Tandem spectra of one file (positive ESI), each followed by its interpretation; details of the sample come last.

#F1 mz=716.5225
95.087	3
109.105	6
123.119	5
151.148	3
161.133	3
163.148	4
239.237	12	C16H31O+
262.252	14
263.237	11	C18H31O+
306.279	7	C20H36NO+
313.274	7	C19H37O3+
337.268	6
575.504	100	C37H67O4+
576.505	32
577.509	14
599.499	3
600.509	4
621.479	4
Interpretation: [M+H]+ of PE 34:2, C39H74NO8P (rule-based lipid annotation). Only the total of carbons and double bonds is known. Eluted at 518 s.

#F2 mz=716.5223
95.088	4
109.101	5	C8H13+
123.118	4
137.134	4
239.237	8	C16H31O+
263.236	7	C18H31O+
306.277	9
313.272	6
337.270	4
575.503	100	C37H67O4+
576.506	41
577.508	10
Interpretation: Fragments are those of a phosphatidylethanolamine. Mass fits PE 34:2, C39H74NO8P, as [M+H]+. Eluted at 475 s.

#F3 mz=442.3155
114.056	5	C5H8NO2+
130.089	5
140.069	9
142.050	17	C6H8NO3+
142.087	10	C7H12NO2+
156.068	7
158.082	36	C7H12NO3+
168.067	9	C8H10NO3+
184.061	15	C8H10NO4+
186.076	100	C8H12NO4+
187.081	15
188.091	11	C8H14NO4+
202.072	7	C8H12NO5+
324.327	15	C21H42NO+
396.314	5	C23H42NO4+ (loss of CH2O2)
406.291	6
414.321	8	C23H44NO5+ (loss of CO)
424.305	10	C24H42NO5+ (loss of H2O)
Interpretation: Ion formula probably C24H44NO6+. (p = 0.78). Eluted at 383 s.

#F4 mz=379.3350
105.071	27	C8H9+
107.088	22
109.102	25	C8H13+
117.071	25	C9H9+
131.086	25	C10H11+
133.103	25
143.085	27	C11H11+
145.101	84	C11H13+
147.118	34	C11H15+
149.134	39	C11H17+
157.101	81	C12H13+
159.118	100	C12H15+
160.119	25
171.118	22	C13H15+
199.147	25
201.167	23
213.160	21
253.196	27	C19H25+
Interpretation: Ion formula C28H43+; adduct and structure open. Class: Steroids and steroid derivatives. (p = 0.96). Eluted at 550 s.

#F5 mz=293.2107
95.050	100	C6H7O+
95.090	13
105.073	18
107.049	12	C7H7O+
109.067	18
131.084	17
145.051	12
145.102	12	C11H13+
149.096	63	C10H13O+
163.112	47	C11H15O+
173.095	13
173.133	9	C13H17+
177.131	19
191.107	19	C12H15O2+
202.107	21
209.116	28
223.134	8	C13H19O3+ (loss of C5H10)
277.215	10
Interpretation: Ion formula C18H29O3+; adduct and structure open. (p = 1.00). Eluted at 318 s.

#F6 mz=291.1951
105.072	19
107.051	34
109.031	15
123.046	16
125.097	12	C8H13O+
133.066	12
133.103	12	C10H13+
143.088	13
147.084	12
151.077	12
165.092	21	C10H13O2+
175.113	37	C12H15O+
177.128	21	C12H17O+
193.125	24
245.190	100	C17H25O+ (loss of CH2O2)
246.195	19
273.185	12	C18H25O2+ (loss of H2O)
291.195	23	precursor
Interpretation: Ion formula C18H27O3+; adduct and structure open. (p = 0.99). Eluted at 327 s.

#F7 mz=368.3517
96.098	5
100.080	8
102.094	8
109.102	6	C8H13+
116.108	10	C6H14NO+
121.104	7
125.097	5	C8H13O+
161.131	5
184.170	7	C11H22NO+
203.183	5
268.267	5
268.306	9
282.315	100	C19H40N+ (loss of C4H6O2)
283.320	22
312.325	10
326.345	10	C21H44NO+ (loss of C2H2O)
366.368	13
366.412	8
Interpretation: Ion formula C23H46NO2+; adduct and structure open. (p = 0.97). Eluted at 539 s.

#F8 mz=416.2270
102.095	9
115.038	7	C5H7O3+
120.080	5
123.121	11
145.052	10
156.077	5
159.067	22	C7H11O4+
159.089	6
159.115	6
162.076	7	C6H12NO4+
171.149	7
176.090	7
201.089	5
202.108	50	C9H16NO4+
203.116	7
216.123	100	C10H18NO4+
217.120	8
416.227	15	precursor
Interpretation: C20H34NO8+; most likely C20H33NO8 as [M+H]+. No structure assigned. (p = 0.91). Eluted at 168 s.
Ranked candidates for C20H33NO8 [M+H]+: COC(=O)CCC(=O)OCCN1C(C)(C)CC(OC(=O)CCC(=O)O)CC1(C)C (in silico) 17%; none of these 83%

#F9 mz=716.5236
95.088	9
105.072	5
109.102	4	C8H13+
133.103	5	C10H13+
149.132	4
161.134	4	C12H17+
239.236	12
263.236	15	C18H31O+
264.244	5
276.260	4
277.268	7
307.276	5
313.276	7	C19H37O3+
337.261	4
575.502	100	C37H67O4+
576.507	31
577.516	9
621.480	7
Interpretation: Lipid: PE 34:2 (C39H74NO8P, [M+H]+). Eluted at 525 s.

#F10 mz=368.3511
181.155	3
185.134	3
213.165	4
280.302	3
282.315	100	C19H40N+ (loss of C4H6O2)
283.319	16
308.333	8	C21H42N+ (loss of C2H4O2)
312.326	7	C20H42NO+ (loss of C3H4O)
312.365	4
326.342	26	C21H44NO+ (loss of C2H2O)
327.345	4
366.379	3
Interpretation: Ion formula C23H46NO2+; adduct and structure open. (p = 0.99). Eluted at 540 s.

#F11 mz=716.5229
95.088	5
109.102	6	C8H13+
133.101	4
239.236	9
245.226	5	C18H29+
262.252	28	C18H32N+
263.245	10
272.256	3
276.268	8	C19H34N+
281.271	4
282.280	5	C18H36NO+
306.280	6	C20H36NO+
313.275	3
337.272	6
516.472	4
575.503	100	C37H67O4+
576.505	40
577.509	10
Interpretation: Lipid: PE 34:2 (C39H74NO8P, [M+H]+). Eluted at 513 s.

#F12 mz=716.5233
95.088	4
123.118	6	C9H15+
135.121	4
155.010	4
239.238	10	C16H31O+
240.239	4
245.229	5
263.235	14
282.280	6	C18H36NO+
306.276	9
313.271	10
337.268	8
575.441	4
575.501	100
576.508	36
577.511	12
599.504	5
621.481	8
Interpretation: [M+H]+ of PE 34:2, C39H74NO8P (rule-based lipid annotation). Eluted at 524 s.

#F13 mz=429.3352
107.087	69	C8H11+
119.086	39	C9H11+
123.117	35	C9H15+
131.086	38	C10H11+
133.102	39	C10H13+
135.082	38	C9H11O+
145.102	46	C11H13+
147.117	47	C11H15+
161.133	40	C12H17+
163.148	39	C12H19+
173.097	96	C12H13O+
175.111	100	C12H15O+
187.111	36
191.106	71	C12H15O2+
269.188	36
393.318	75	C28H41O+ (loss of 2 H2O)
411.324	64
429.336	36	precursor
Interpretation: Ion formula C28H45O3+; adduct and structure open. Class: Steroids and steroid derivatives. (p = 1.00). Eluted at 487 s.

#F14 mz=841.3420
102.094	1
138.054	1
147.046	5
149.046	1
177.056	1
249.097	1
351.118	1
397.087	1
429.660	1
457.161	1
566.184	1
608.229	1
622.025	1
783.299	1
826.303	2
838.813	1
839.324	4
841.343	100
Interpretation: Unassigned. Eluted at 242 s.

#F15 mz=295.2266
95.053	11
95.084	12
105.071	27	C8H9+
107.087	29
109.104	15
119.088	25
121.101	18	C9H13+
133.101	23	C10H13+
135.118	12	C10H15+
147.116	24	C11H15+
149.134	14	C11H17+
161.132	17	C12H17+
185.132	15
207.139	10	C13H19O2+ (loss of C5H12O)
231.210	12	C17H27+ (loss of CH2O2 + H2O)
259.207	16	C18H27O+ (loss of 2 H2O)
277.216	100	C18H29O2+ (loss of H2O)
278.219	15
Interpretation: Ion formula C18H31O3+; adduct and structure open. (p = 1.00). Eluted at 379 s.

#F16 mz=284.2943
95.085	1	C7H11+
97.103	2
98.098	2	C6H12N+
112.114	1
140.144	1	C9H18N+
168.176	1
210.220	1
224.238	1	C15H30N+ (loss of C3H8O)
238.252	1	C16H32N+ (loss of C2H6O)
252.268	1
266.284	17	C18H36N+ (loss of H2O)
267.287	3
284.294	100	precursor
Interpretation: C18H38NO+; most likely C18H37NO as [M+H]+. No structure assigned. (p = 0.98). Eluted at 510 s.
Ranked candidates for C18H37NO [M+H]+: N-octadecylidenehydroxylamine, CCCCCCCCCCCCCCCCCC=NO 32%; N-octadecan-2-ylidenehydroxylamine, CCCCCCCCCCCCCCCCC(C)=NO 13%; none of these 55%

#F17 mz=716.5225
95.088	5
109.101	6	C8H13+
123.117	3
239.234	13
263.236	9	C18H31O+
282.279	3
306.278	8	C20H36NO+
313.274	6	C19H37O3+
337.271	5
575.505	100	C37H67O4+
576.504	43
577.514	10
Interpretation: [M+H]+ of PE 34:2, C39H74NO8P (rule-based lipid annotation). Eluted at 473 s.

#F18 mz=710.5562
105.072	5
123.118	4
147.116	6	C11H15+
175.155	4
219.211	4	C16H27+
259.240	11
272.255	12
276.269	100	C19H34N+
277.270	13
294.278	9
338.303	4
350.300	4
368.319	9	C22H42NO3+
530.491	10
532.515	5
533.514	5
613.484	6	C39H65O5+ (loss of C2H11NO3)
710.562	5	precursor
Interpretation: Ion formula C41H76NO8+; adduct and structure open. Class: Sphingolipids. (p = 0.99). Eluted at 528 s.

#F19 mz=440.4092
102.092	15	C5H12NO+
123.118	4
283.263	84	C18H35O2+
284.265	17
300.288	19
301.289	3
340.321	100	C21H42NO2+
341.322	25
342.332	3
440.409	31	precursor
Interpretation: C27H54NO3+; most likely C27H53NO3 as [M+H]+. No structure assigned. (p = 0.94). Eluted at 402 s.
Ranked candidates for C27H53NO3 [M+H]+: CCCCCCCCCCCCCCCC(=O)OCCN1C(C)(C)CC(O)CC1(C)C (in silico) 20%; none of these 80%

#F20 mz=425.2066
117.034	3
145.030	28	C9H5O2+
147.045	35	C9H7O2+
148.049	4
149.060	3
177.055	100	C10H9O3+
178.058	12
249.160	9	C14H21N2O2+
279.168	7
Interpretation: C24H29N2O5+; most likely C24H28N2O5 as [M+H]+. No structure assigned. Class: Cinnamic acids and derivatives. (p = 0.98). Eluted at 234 s.
Ranked candidates for C24H28N2O5 [M+H]+: COc1cc(C=CC(=O)NCCCCCNC(=O)C=Cc2ccc(O)cc2)ccc1O (in silico) 22%; none of these 78%

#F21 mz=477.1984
95.088	4
104.060	3
109.103	3
123.116	3
145.029	4	C9H5O2+
147.049	6
163.151	3
164.019	3	C4H6NO6+
177.054	11	C8H10NaO3+
183.118	3	C14H15+
227.153	4	C13H20N2Na+
275.109	26	C19H15O2+
439.266	4
457.279	7
458.282	3
462.169	5
475.288	14
477.198	100	precursor
Interpretation: C25H30N2NaO6+; most likely C25H30N2O6 as [M+Na]+. No structure assigned. This ion alone may not settle the call. (p = 0.93). Eluted at 238 s.

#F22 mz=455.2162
117.035	3
145.030	30	C9H5O2+
146.033	4
177.055	100	C10H9O3+
178.059	12
279.169	9
Interpretation: C25H31N2O6+; most likely C25H30N2O6 as [M+H]+. No structure assigned. Class: Cinnamic acids and derivatives. (p = 1.00). Eluted at 237 s.
Ranked candidates for C25H30N2O6 [M+H]+: COc1cc(C=CC(=O)NCCCCCNC(=O)C=Cc2ccc(O)c(OC)c2)ccc1O (in silico) 21%; none of these 79%

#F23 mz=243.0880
103.055	4	C8H7+
118.067	6
130.064	10
145.077	12	C9H9N2+ (loss of C3H2N2O2)
146.081	4
157.060	3
170.071	14	C10H8N3+ (loss of C2H3NO2)
172.088	97	C10H10N3+ (loss of C2HNO2)
173.090	9
182.070	5
190.101	5
198.068	58	C11H8N3O+ (loss of CH3NO)
199.068	11
200.082	5	C11H10N3O+ (loss of HNCO)
216.077	100	C11H10N3O2+ (loss of HCN)
217.081	12
243.088	61	precursor
Interpretation: [M+H]+ of lumichrome (C12H10N4O2); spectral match. Cc1cc2nc3nc(O)nc(O)c3nc2cc1C. (Pteridines and derivatives). Eluted at 200 s.

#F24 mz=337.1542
119.050	33	C8H7O+
126.028	6
130.088	6	C6H12NO2+
144.081	6	C10H10N+
145.025	10
146.053	6
147.045	100	C9H7O2+
148.050	15
150.062	6
174.090	44
175.098	8
177.053	14
202.105	13
232.078	7	C16H10NO+
246.103	6
292.069	6
313.204	9
331.214	8
Interpretation: C20H21N2O3+; most likely C20H20N2O3 as [M+H]+. No structure assigned. (p = 0.98). Eluted at 254 s.
Ranked candidates for C20H20N2O3 [M+H]+: COc1ccc2[nH]cc(CCNC(=O)C=Cc3ccc(O)cc3)c2c1 38%; O=C(C=Cc1ccc(O)cc1)NCCCc1c[nH]c2ccc(O)cc12 (in silico) 3%; none of these 59%

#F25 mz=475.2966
251.047	100	C12H12O4P+
252.052	13
307.109	87	C16H20O4P+
308.113	19
363.171	58	C20H28O4P+
364.174	15
419.232	4
Interpretation: C28H44O4P+; most likely C28H43O4P as [M+H]+. No structure assigned. (p = 0.90). Eluted at 417 s.
Ranked candidates for C28H43O4P [M+H]+: bis(2,4-ditert-butylphenyl) hydrogen phosphate, CC(C)(C)c1ccc(OP(=O)(O)Oc2ccc(C(C)(C)C)cc2C(C)(C)C)c(C(C)(C)C)c1 30%; bis(2,6-ditert-butylphenyl) hydrogen phosphate, CC(C)(C)c1cccc(C(C)(C)C)c1OP(=O)(O)Oc1c(C(C)(C)C)cccc1C(C)(C)C 7%; CC(C)(C)CC(C)(C)c1ccc(OP(=O)(O)Oc2ccc(C(C)(C)CC(C)(C)C)cc2)cc1 4%; bis(3,5-ditert-butylphenyl) hydrogen phosphate, CC(C)(C)c1cc(OP(=O)(O)Oc2cc(C(C)(C)C)cc(C(C)(C)C)c2)cc(C(C)(C)C)c1 3%; none of these 56%

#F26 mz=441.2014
117.034	3	C8H5O+
145.030	26	C9H5O2+
146.033	4
149.061	4	C9H9O2+
177.056	100	C10H9O3+
178.059	12
265.155	8	C14H21N2O3+
Interpretation: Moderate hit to Diferuloyl putrescine, C(=Cc1ccc(O)c(OC)c1)C(=O)NCCCCNC(=O)C=Cc1ccc(O)c(OC)c1; C24H28N2O6 as [M+H]+. The formula is firmer than the structure. Compound class: Benzenoids / Phenols. Eluted at 215 s.

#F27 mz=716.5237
109.102	5	C8H13+
239.238	12	C16H31O+
245.231	4
262.253	33	C18H32N+
263.242	10
272.261	4	C16H34NO2+
280.264	4	C18H34NO+
282.276	3
306.277	11
313.274	4	C19H37O3+
337.273	5	C21H37O3+
516.476	4
575.503	100	C37H67O4+
576.505	34
577.513	10
621.486	4
Interpretation: Fragments are those of a phosphatidylethanolamine. Mass fits PE 34:2, C39H74NO8P, as [M+H]+. Eluted at 514 s.

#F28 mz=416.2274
99.047	3
102.092	4
115.042	7
123.118	14	C9H15+
145.051	5	C6H9O4+
159.066	29	C7H11O4+
176.094	3
202.109	13	C9H16NO4+
216.124	100	C10H18NO4+
217.127	11
242.139	6	C12H20NO4+
416.228	9	precursor
Interpretation: C20H34NO8+; most likely C20H33NO8 as [M+H]+. No structure assigned. (p = 0.98). Eluted at 170 s.
Ranked candidates for C20H33NO8 [M+H]+: COC(=O)CCC(=O)OCCN1C(C)(C)CC(OC(=O)CCC(=O)O)CC1(C)C (in silico) 17%; none of these 83%

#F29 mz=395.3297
157.104	59
159.116	37
171.117	32	C13H15+
183.116	50	C14H15+
185.132	48	C14H17+
197.132	48
199.147	77
209.135	67	C16H17+
211.149	100	C16H19+
213.164	41	C16H21+
223.149	33	C17H19+
225.166	62
251.180	74	C19H23+
252.187	26
253.193	59
293.226	32	C22H29+
377.319	32	C28H41+ (loss of H2O)
395.330	30	precursor
Interpretation: Ion formula C28H43O+; adduct and structure open. Class: Steroids and steroid derivatives. (p = 1.00). Eluted at 482 s.
Ranked candidates: Cerevisterol, CC(C)C(C)C=CC(C)C1CCC2C3=CC(O)C4(O)CC(O)CCC4(C)C3CCC21C as [M+H-2H2O]+ 21%; ergosta-5,7,22,24(28)-tetraen-3beta-ol, C=C(C=CC(C)C1CCC2C3=CC=C4CC(O)CCC4(C)C3CCC21C)C(C)C as [M+H]+ 14%; 2beta,3beta,12alpha-trihydroxyergosta-7,22-diene, CC(C)C(C)C=CC(C)C1CCC2C3=CCC4CC(O)C(O)CC4(C)C3CC(O)C21C as [M+H-2H2O]+ 6%; none of these 59%

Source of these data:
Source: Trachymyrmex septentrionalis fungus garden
MS platform: maXis
Study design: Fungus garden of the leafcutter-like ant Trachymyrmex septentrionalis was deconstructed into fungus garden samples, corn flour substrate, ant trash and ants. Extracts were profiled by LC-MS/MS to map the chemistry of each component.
Extract: dichloromethane:methanol 2:1
Material: fungus garden
Method: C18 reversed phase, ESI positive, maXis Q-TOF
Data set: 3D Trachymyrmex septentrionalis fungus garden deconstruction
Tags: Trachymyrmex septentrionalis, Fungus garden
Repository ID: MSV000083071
